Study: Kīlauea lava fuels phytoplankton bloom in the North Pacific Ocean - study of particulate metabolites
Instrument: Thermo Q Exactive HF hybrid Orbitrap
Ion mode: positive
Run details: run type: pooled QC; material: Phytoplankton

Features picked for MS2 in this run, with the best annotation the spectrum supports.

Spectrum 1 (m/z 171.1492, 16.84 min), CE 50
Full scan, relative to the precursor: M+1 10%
strong (>30%): 72.0450 [C3H6NO+] 83.0861 [C6H11+] 89.0714 [C3H9N2O+]
medium (5-30%): 55.0550 [C4H7+] 92.0500 [C6H6N+] 93.0578 [C6H7N+•] 171.1490 [C9H19N2O+ (precursor)]
weak (<5%): 57.0705 84.0694 88.9087 88.9532 95.0496 128.9504 146.9617
What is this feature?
C9H19N2O+; most likely C9H18N2O as [M+H]+. No structure assigned.
Candidates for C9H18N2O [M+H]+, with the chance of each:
- 3-Cyclohexyl-1,1-dimethylurea, CN(C)C(=O)NC1CCCCC1: 35%
- not listed: 65%

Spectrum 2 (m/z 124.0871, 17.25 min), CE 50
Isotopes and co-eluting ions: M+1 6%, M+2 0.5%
strong (>30%): 124.0871 [C6H10N3+ (precursor)]
medium (5-30%): 83.0609 [C4H7N2+] 100.0248
weak (<5%): 55.9720 91.9080 107.0607 [C6H7N2+] 113.1308 118.0352
Identity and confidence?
Ion formula C6H10N3+; adduct and structure open. May be an in-source fragment.

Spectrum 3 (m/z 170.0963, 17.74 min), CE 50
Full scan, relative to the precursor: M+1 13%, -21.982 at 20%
strong (>30%): 92.0499 [C6H6N+] 93.0578 [C6H7N+•] 170.0964 [C12H12N+ (precursor)]
medium (5-30%): 168.0809
weak (<5%): 95.0496 105.0453 120.8977 149.9262 153.0694 [C12H9+]
Identity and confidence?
Ion formula C12H12N+; adduct and structure open.

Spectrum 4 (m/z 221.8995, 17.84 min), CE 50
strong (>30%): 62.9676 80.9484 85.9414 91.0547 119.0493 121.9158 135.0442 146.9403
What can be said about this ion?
No annotation.

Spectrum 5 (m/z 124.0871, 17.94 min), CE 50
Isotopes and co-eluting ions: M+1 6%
strong (>30%): 124.0871 [C6H10N3+ (precursor)]
medium (5-30%): 83.0610 [C4H7N2+]
weak (<5%): 100.0247 100.1029 107.0607 [C6H7N2+] 118.0350
What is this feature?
Ion formula C6H10N3+; adduct and structure open.

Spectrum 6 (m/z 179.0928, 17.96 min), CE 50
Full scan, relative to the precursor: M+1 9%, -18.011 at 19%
strong (>30%): 95.0609 [C5H7N2+] 137.0822 [C6H9N4+]
medium (5-30%): 68.0502 [C4H6N+] 69.0454 [C3H5N2+] 96.0561 [C4H6N3+] 97.0401 [C4H5N2O+] 110.0716 [C5H8N3+] 120.0559 [C6H6N3+] 136.0870 [C7H10N3+] 161.0822 [C8H9N4+]
weak (<5%): 56.0139 70.0658 83.0610 97.0765 109.0764 111.0920 138.1027 179.0928 [C8H11N4O+ (precursor)]
Which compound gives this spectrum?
Ion formula C8H11N4O+; adduct and structure open.

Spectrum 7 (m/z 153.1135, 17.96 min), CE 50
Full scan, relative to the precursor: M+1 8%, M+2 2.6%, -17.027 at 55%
strong (>30%): 70.0658 [C4H8N+] 110.0716 [C5H8N3+] 111.0920 [C6H11N2+] 112.0872 [C5H10N3+] 153.1134 [C7H13N4+ (precursor)]
medium (5-30%): 56.0502 [C3H6N+] 68.0501 [C4H6N+] 69.0454 [C3H5N2+] 71.0610 [C3H7N2+] 72.0814 [C4H10N+] 83.0609 [C4H7N2+] 84.0813 [C5H10N+] 85.0766 [C4H9N2+] 94.0656 [C6H8N+] 95.0608 [C5H7N2+] 97.0765 [C5H9N2+] 109.0764 [C6H9N2+] 110.0842 111.0794 126.1027 [C6H12N3+] 135.0917 136.0869 [C7H10N3+]
weak (<5%): 58.0659 [C3H8N+] 69.9930 82.0657 [C5H8N+] 96.0812 [C6H10N+] 122.0715 [C6H8N3+] 124.0871 [C6H10N3+]
Which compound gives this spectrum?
Ion formula C7H13N4+; adduct and structure open.

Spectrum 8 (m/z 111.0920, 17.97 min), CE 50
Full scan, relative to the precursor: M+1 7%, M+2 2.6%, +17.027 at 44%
strong (>30%): 111.0920 [C6H11N2+ (precursor)]
medium (5-30%): 68.0502 [C4H6N+] 70.0658 [C4H8N+]
weak (<5%): 56.0503 [C3H6N+] 69.0454 [C3H5N2+] 83.0610 [C4H7N2+] 84.0813 [C5H10N+] 93.0452 94.0656 [C6H8N+] 96.0687 109.0764
Annotation?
Ion formula C6H11N2+; adduct and structure open. Co-elutes with 7, which gives this ion as a fragment: possibly formed in the source.

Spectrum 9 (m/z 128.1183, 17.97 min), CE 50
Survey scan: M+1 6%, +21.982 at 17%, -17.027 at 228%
strong (>30%): 70.0658 [C4H8N+] 111.0920 [C6H11N2+]
medium (5-30%): 59.0611 [C2H7N2+] 84.0814 [C5H10N+] 85.0766 [C4H9N2+] 128.1183 [C6H14N3+ (precursor)]
weak (<5%): 56.0502 58.0659 68.0502 72.0814 83.0610 86.0606 86.0970
Annotation?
Ion formula C6H14N3+; adduct and structure open.

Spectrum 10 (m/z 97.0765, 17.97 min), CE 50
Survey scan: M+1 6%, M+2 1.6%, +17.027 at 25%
strong (>30%): 97.0764 [C5H9N2+ (precursor)]
medium (5-30%): 56.0502 [C3H6N+] 70.0658 [C4H8N+] 80.0501 [C5H6N+] 95.0609
weak (<5%): 54.0346 [C3H4N+] 55.0298 [C2H3N2+] 55.0424 57.0581 68.0502 [C4H6N+] 69.0454 [C3H5N2+] 79.0548 81.0453 [C4H5N2+] 81.0579 82.0531
Annotation?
Ion formula C5H9N2+; adduct and structure open.

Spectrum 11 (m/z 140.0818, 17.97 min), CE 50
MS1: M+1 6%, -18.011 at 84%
strong (>30%): 98.0717 [C4H8N3+] 122.0715 [C6H8N3+]
medium (5-30%): 56.0502 [C3H6N+] 57.0455 [C2H5N2+] 58.0295 [C2H4NO+] 70.0658 [C4H8N+] 96.0812 97.0765 [C5H9N2+] 98.0968 99.0557 [C4H7N2O+] 116.9722 140.0818 [C6H10N3O+ (precursor)]
weak (<5%): 55.0550 57.9356 58.0658 59.0611 68.0501 71.0610 [C3H7N2+] 72.0815 81.0453 82.0657 [C5H8N+] 83.0609 95.0609 [C5H7N2+] 99.0921 111.0920 112.0871 122.0965 123.0919
Which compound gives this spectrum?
C6H10N3O+; most likely C6H9N3O as [M+H]+. No structure assigned.

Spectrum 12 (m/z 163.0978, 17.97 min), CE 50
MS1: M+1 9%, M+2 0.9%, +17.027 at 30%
strong (>30%): 54.0346 [C3H4N+] 81.0453 [C4H5N2+] 122.0715 [C6H8N3+] 163.0978 [C8H11N4+ (precursor)]
medium (5-30%): 68.0501 [C4H6N+] 80.0501 [C5H6N+] 82.0531 83.0610 [C4H7N2+] 93.0452 [C5H5N2+] 95.0609 [C5H7N2+] 97.0765 [C5H9N2+] 107.0607 [C6H7N2+] 108.0560 [C5H6N3+] 109.0764 [C6H9N2+] 110.0716 [C5H8N3+] 119.0607 [C7H7N2+] 120.0559 [C6H6N3+] 121.0637 121.0762 [C7H9N2+] 123.0793 [C6H9N3+•] 136.0870 [C7H10N3+] 146.0713 [C8H8N3+]
weak (<5%): 94.0657 [C6H8N+] 96.0687 105.0451 [C6H5N2+] 134.0714 135.0666 140.0818
What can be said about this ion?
Ion formula C8H11N4+; adduct and structure open.

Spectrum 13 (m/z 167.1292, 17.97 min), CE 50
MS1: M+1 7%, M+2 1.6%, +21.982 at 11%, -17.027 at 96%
strong (>30%): 56.0502 [C3H6N+] 83.0610 [C4H7N2+] 109.0764 [C6H9N2+] 111.0920 [C6H11N2+] 124.0871 [C6H10N3+] 125.0823 [C5H9N4+] 150.1026 [C8H12N3+] 167.1291 [C8H15N4+ (precursor)]
medium (5-30%): 59.0611 [C2H7N2+] 68.0502 [C4H6N+] 70.0658 [C4H8N+] 72.0814 [C4H10N+] 81.0453 [C4H5N2+] 82.0657 [C5H8N+] 84.0814 [C5H10N+] 85.0766 [C4H9N2+] 95.0608 [C5H7N2+] 97.0765 [C5H9N2+] 98.0717 [C4H8N3+] 107.0607 [C6H7N2+] 108.0811 [C7H10N+] 110.0716 [C5H8N3+] 110.0841 112.0872 [C5H10N3+] 122.0715 [C6H8N3+] 123.0919 [C7H11N2+] 125.1075 [C7H13N2+] 126.1027 [C6H12N3+]
Identity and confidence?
Ion formula C8H15N4+; adduct and structure open.

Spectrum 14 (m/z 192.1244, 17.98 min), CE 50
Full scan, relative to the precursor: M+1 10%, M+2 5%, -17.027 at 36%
strong (>30%): 109.0764 [C6H9N2+] 110.0716 [C5H8N3+] 111.0794 112.0872 [C5H10N3+] 124.0871 [C6H10N3+] 149.0822 [C7H9N4+] 150.1026 [C8H12N3+] 151.0979 [C7H11N4+] 165.1135 [C8H13N4+] 175.0979 [C9H11N4+] 192.1242 [C9H14N5+ (precursor)]
medium (5-30%): 68.0502 [C4H6N+] 70.0658 [C4H8N+] 81.0453 [C4H5N2+] 83.0610 [C4H7N2+] 95.0609 [C5H7N2+] 97.0765 [C5H9N2+] 107.0607 [C6H7N2+] 108.0560 [C5H6N3+] 111.0920 [C6H11N2+] 122.0715 [C6H8N3+] 123.0919 [C7H11N2+] 133.0761 [C8H9N2+] 134.0714 [C7H8N3+] 136.0870 [C7H10N3+] 137.0822 [C6H9N4+] 148.0869 [C8H10N3+] 152.1057 [C7H12N4+•]
What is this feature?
Ion formula C9H14N5+; adduct and structure open.

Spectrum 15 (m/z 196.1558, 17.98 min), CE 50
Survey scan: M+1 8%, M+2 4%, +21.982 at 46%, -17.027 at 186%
strong (>30%): 70.0658 [C4H8N+] 72.0814 [C4H10N+] 84.0814 [C5H10N+] 85.0766 [C4H9N2+] 97.0764 [C5H9N2+] 98.0717 [C4H8N3+] 98.0968 [C6H12N+] 109.0764 [C6H9N2+] 110.0716 [C5H8N3+] 111.0920 [C6H11N2+] 112.0872 [C5H10N3+] 113.1076 [C6H13N2+] 114.1029 [C5H12N3+] 124.0871 [C6H10N3+] 137.1073 [C8H13N2+] 138.1026 [C7H12N3+] 139.0978 [C6H11N4+] 152.1182 [C8H14N3+] 153.1136 [C7H13N4+] 155.1291 [C7H15N4+]
medium (5-30%): 56.0502 [C3H6N+] 68.0502 [C4H6N+] 83.0609 [C4H7N2+] 95.0608 [C5H7N2+] 96.0812 [C6H10N+] 136.0870 [C7H10N3+] 179.1292 [C9H15N4+] 196.1552 [C9H18N5+ (precursor)]
What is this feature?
Ion formula C9H18N5+; adduct and structure open.

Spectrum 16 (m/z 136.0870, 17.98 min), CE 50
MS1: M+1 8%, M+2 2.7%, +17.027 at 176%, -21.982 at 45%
strong (>30%): 109.0764 [C6H9N2+] 136.0869 [C7H10N3+ (precursor)]
medium (5-30%): 68.0502 [C4H6N+] 93.0452 [C5H5N2+] 95.0609 [C5H7N2+] 96.0687 108.0560 [C5H6N3+] 119.0606 [C7H7N2+] 134.0713
weak (<5%): 54.0346 [C3H4N+] 56.0502 [C3H6N+] 67.0297 [C3H3N2+] 67.0549 80.0501 81.0452 [C4H5N2+] 82.0531 82.0658 [C5H8N+] 83.0609 [C4H7N2+] 94.0405 [C4H4N3+] 94.0530 [C5H6N2+•] 94.0656 [C6H8N+] 95.0734 96.0449 107.0607 [C6H7N2+] 108.0686 [C6H8N2+•] 108.0811 120.0558 [C6H6N3+] 121.0637
What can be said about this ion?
Ion formula C7H10N3+; adduct and structure open. Co-elutes with 12, which gives this ion as a fragment: possibly formed in the source.

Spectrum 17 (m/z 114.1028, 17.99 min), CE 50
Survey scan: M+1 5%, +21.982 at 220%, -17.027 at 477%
strong (>30%): 70.0658 [C4H8N+] 72.0814 [C4H10N+] 96.0812 114.1028 [C5H12N3+ (precursor)]
medium (5-30%): 56.0502 [C3H6N+] 58.0659 [C3H8N+] 71.0610 [C3H7N2+] 71.0691 83.0609 [C4H7N2+] 85.0766 [C4H9N2+] 97.0765 [C5H9N2+]
weak (<5%): 54.0346 [C3H4N+] 55.0550 [C4H7+] 59.0611 [C2H7N2+] 60.0451 60.0564 68.0501 [C4H6N+] 72.0450 72.9378 74.0480 79.0548 81.0579 86.0606 86.0799 94.0656 95.0609 96.0449 97.0845
What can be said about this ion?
Ion formula C5H12N3+; adduct and structure open.

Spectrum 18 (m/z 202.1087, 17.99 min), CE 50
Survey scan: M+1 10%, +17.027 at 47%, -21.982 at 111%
strong (>30%): 120.0559 [C6H6N3+] 161.0822 [C8H9N4+] 179.0927
medium (5-30%): 66.0345 [C4H4N+] 67.0298 [C3H3N2+] 68.0502 [C4H6N+] 79.0297 [C4H3N2+] 81.0452 [C4H5N2+] 93.0452 [C5H5N2+] 95.0609 [C5H7N2+] 107.0607 [C6H7N2+] 108.0560 [C5H6N3+] 119.0607 [C7H7N2+] 121.0636 [C6H7N3+•] 122.0715 [C6H8N3+] 132.0557 [C7H6N3+] 133.0760 [C8H9N2+] 134.0714 [C7H8N3+] 136.0871 [C7H10N3+] 146.0712 [C8H8N3+] 147.0667 [C7H7N4+] 159.0666 [C8H7N4+] 160.0869 [C9H10N3+] 162.0900 [C8H10N4+•] 175.0977 [C9H11N4+] 185.0822 [C10H9N4+] 202.1087 [C10H12N5+ (precursor)]
weak (<5%): 105.0450 [C6H5N2+]
Best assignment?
Ion formula C10H12N5+; adduct and structure open.

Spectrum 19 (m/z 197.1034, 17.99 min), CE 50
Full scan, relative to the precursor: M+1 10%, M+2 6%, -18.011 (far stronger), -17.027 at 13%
strong (>30%): 72.0814 [C4H10N+] 112.0872 [C5H10N3+] 113.0825 [C4H9N4+] 114.1029 [C5H12N3+] 137.0822 [C6H9N4+] 138.1026 [C7H12N3+]
medium (5-30%): 59.0612 [C2H7N2+] 70.0658 [C4H8N+] 83.0610 [C4H7N2+] 85.0766 [C4H9N2+] 95.0609 [C5H7N2+] 96.0561 [C4H6N3+] 96.0813 [C6H10N+] 97.0765 [C5H9N2+] 98.0717 [C4H8N3+] 98.0969 [C6H12N+] 109.0764 [C6H9N2+] 110.0716 [C5H8N3+] 111.0920 [C6H11N2+] 113.1076 [C6H13N2+] 137.1073 139.0978 [C6H11N4+] 151.0978 [C7H11N4+] 153.1135 [C7H13N4+] 155.0927 [C6H11N4O+] 155.1291 179.0927 [C8H11N4O+] 179.1292
What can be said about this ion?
Ion formula probably C8H13N4O2+.

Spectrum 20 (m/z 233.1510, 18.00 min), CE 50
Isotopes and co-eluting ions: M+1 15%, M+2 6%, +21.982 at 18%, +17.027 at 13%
strong (>30%): 56.0503 [C3H6N+] 68.0502 [C4H6N+] 70.0658 [C4H8N+] 81.0453 [C4H5N2+] 83.0610 [C4H7N2+] 95.0608 [C5H7N2+] 97.0765 [C5H9N2+] 109.0763 [C6H9N2+] 110.0716 [C5H8N3+] 111.0921 [C6H11N2+] 112.0872 [C5H10N3+] 114.1029 [C5H12N3+] 122.0714 [C6H8N3+] 123.0919 [C7H11N2+] 124.0871 [C6H10N3+] 134.0714 [C7H8N3+] 136.0870 [C7H10N3+] 148.0870 [C8H10N3+] 149.0823 [C7H9N4+] 150.1027 [C8H12N3+] 151.0979 [C7H11N4+] 175.0979 [C9H11N4+]
medium (5-30%): 107.0607 [C6H7N2+] 111.0794 153.1133 [C7H13N4+] 189.1131 [C10H13N4+] 190.1084 [C9H12N5+] 192.1245 [C9H14N5+]
Which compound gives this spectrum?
Ion formula C11H17N6+; adduct and structure open. This ion alone may not settle the call.
